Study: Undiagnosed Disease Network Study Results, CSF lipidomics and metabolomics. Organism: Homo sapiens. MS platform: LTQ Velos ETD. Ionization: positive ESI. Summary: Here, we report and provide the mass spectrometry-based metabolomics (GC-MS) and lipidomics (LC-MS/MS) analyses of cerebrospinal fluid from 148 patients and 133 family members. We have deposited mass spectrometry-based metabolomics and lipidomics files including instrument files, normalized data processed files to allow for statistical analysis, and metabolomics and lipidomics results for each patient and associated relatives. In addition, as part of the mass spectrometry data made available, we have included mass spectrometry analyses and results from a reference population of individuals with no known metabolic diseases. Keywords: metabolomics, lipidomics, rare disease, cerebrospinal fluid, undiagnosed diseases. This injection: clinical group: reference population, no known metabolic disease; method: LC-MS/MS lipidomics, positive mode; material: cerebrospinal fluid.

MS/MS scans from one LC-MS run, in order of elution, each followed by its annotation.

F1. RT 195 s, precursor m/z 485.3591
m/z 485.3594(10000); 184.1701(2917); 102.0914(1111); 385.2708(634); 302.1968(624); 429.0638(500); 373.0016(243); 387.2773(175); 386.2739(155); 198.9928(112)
Likely formula C26H48N2O6 ([M+H]+, ion C26H49N2O6+). Class: Piperidines. Confidence 0.97.
Structure candidates for C26H48N2O6 [M+H]+, most likely first: CC1(C)CC(OC(=O)CCC(=O)OC2CC(C)(C)N(CCO)C(C)(C)C2)CC(C)(C)N1CCO: 0.49 | CCON1C(C)(C)CC(OC(=O)CCC(=O)OC2CC(C)(C)N(OCC)C(C)(C)C2)CC1(C)C: 0.05 | something else: 0.46
Peak assignments: 102.0914 C5H12NO+ | 184.1701 C11H22NO+ | 302.1968 C15H28NO5+ | 385.2708 C20H37N2O5+ | 485.3594 precursor

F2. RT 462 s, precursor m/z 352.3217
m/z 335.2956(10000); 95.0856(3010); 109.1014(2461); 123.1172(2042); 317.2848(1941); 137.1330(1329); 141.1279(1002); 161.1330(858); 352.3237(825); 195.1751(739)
Composition C22H42NO2+; not identified further. Confidence 0.99.
Peak assignments: 95.0856 C7H11+ | 109.1014 C8H13+ | 123.1172 C9H15+ | 137.1330 C10H17+ | 141.1279 C9H17O+ | 161.1330 C12H17+ | 195.1751 C13H23O+ | 317.2848 C22H37O+ (loss of H2O + NH3) | 335.2956 C22H39O2+ (loss of NH3) | 352.3237 precursor

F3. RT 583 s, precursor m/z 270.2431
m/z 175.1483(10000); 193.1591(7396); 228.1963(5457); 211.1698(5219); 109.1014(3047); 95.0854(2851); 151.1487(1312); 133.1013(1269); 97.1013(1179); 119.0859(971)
Composition C16H32NO2+; not identified further. Confidence 0.99.
Peak assignments: 95.0854 C7H11+ | 97.1013 C7H13+ | 109.1014 C8H13+ | 119.0859 C9H11+ | 133.1013 C10H13+ | 151.1487 C11H19+ | 175.1483 C13H19+ (loss of C3H13NO2) | 193.1591 C13H21O+ (loss of C3H11NO) | 211.1698 C13H23O2+ (loss of C3H9N) | 228.1963 C13H26NO2+ (loss of C3H6)

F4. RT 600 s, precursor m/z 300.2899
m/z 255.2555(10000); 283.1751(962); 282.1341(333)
Composition C18H38NO2+; not identified further. Confidence 0.99.

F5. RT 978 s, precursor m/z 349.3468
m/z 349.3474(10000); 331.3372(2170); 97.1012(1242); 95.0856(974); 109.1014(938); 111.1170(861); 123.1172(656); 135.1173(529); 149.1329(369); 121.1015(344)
Composition C24H45O+; not identified further. Confidence 1.00.
Peak assignments: 95.0856 C7H11+ | 97.1012 C7H13+ | 109.1014 C8H13+ | 111.1170 C8H15+ | 121.1015 C9H13+ | 123.1172 C9H15+ | 135.1173 C10H15+ | 149.1329 C11H17+ | 331.3372 C24H43+ (loss of H2O) | 349.3474 precursor

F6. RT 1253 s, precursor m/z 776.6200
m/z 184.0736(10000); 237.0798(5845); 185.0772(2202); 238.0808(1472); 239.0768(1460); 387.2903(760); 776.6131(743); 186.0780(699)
Lipid: PC 35:0 (C43H86NO8P, [M+H]+).
Peak assignments: 184.0736 C5H15NO4P+ | 387.2903 C25H39O3+ | 776.6131 precursor
